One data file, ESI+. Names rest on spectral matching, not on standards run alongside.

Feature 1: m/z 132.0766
87.056 : 162 [C3H7N2O+ loss of CH3NO]; 87.079 : 79; 90.055 : 999 [C3H8NO2+ loss of CH2N2]; 114.066 : 56 [C4H8N3O+ loss of H2O]; 132.077 : 856 [precursor]
Interpretation: The ion is C4H10N3O2+. Retention time: 0.3 min.

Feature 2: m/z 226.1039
96.080 : 242 [C6H10N+ loss of C3H7NaO4]; 114.052 : 157 [C3H9NNaO2+ loss of C6H8O2]; 114.089 : 143; 124.079 : 60; 142.087 : 999 [C7H12NO2+ loss of C2H5NaO2]; 169.004 : 42
Interpretation: The ion is C9H17NNaO4+. Another ion of the same compound would help confirm this. Retention time: 0.4 min.

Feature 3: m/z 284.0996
84.044 : 132; 110.036 : 90 [C4H4N3O+ loss of C6H10N2O4]; 128.049 : 45; 130.049 : 109; 134.047 : 56; 135.030 : 299 [C5H3N4O+ loss of C5H11NO4]; 152.056 : 999 [C5H6N5O+ loss of C5H8O4]; 153.039 : 317 [C5H5N4O2+ loss of C5H9NO3]; 188.924 : 48
Interpretation: [M+H]+ of C10H13N5O5. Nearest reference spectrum Guanosine, Nc1nc2c(ncn2C2OC(CO)C(O)C2O)c(=O)[nH]1; the fit is partial, so an isomer is as likely. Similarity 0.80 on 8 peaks. Retention time: 0.6 min.

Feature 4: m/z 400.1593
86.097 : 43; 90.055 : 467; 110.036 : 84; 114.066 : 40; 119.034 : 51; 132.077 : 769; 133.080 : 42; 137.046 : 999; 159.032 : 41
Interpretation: No confident match or formula. Retention time: 0.7 min.

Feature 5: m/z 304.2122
79.054 : 155 [C6H7+]; 81.070 : 85 [C6H9+]; 83.087 : 66; 85.028 : 999 [C4H5O2+]; 91.053 : 102 [C7H7+]; 105.043 : 89; 129.075 : 59; 131.085 : 55 [C10H11+ loss of C5H19NO5]; 165.089 : 64; 304.213 : 298 [precursor]
Interpretation: The ion is C15H30NO5+. Retention time: 2.5 min.

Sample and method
Sample origin: Mus musculus
Mass spectrometer: maXis
Study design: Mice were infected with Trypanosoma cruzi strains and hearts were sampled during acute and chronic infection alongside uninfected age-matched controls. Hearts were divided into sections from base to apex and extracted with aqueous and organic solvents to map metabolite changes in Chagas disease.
Material: heart tissue
Health: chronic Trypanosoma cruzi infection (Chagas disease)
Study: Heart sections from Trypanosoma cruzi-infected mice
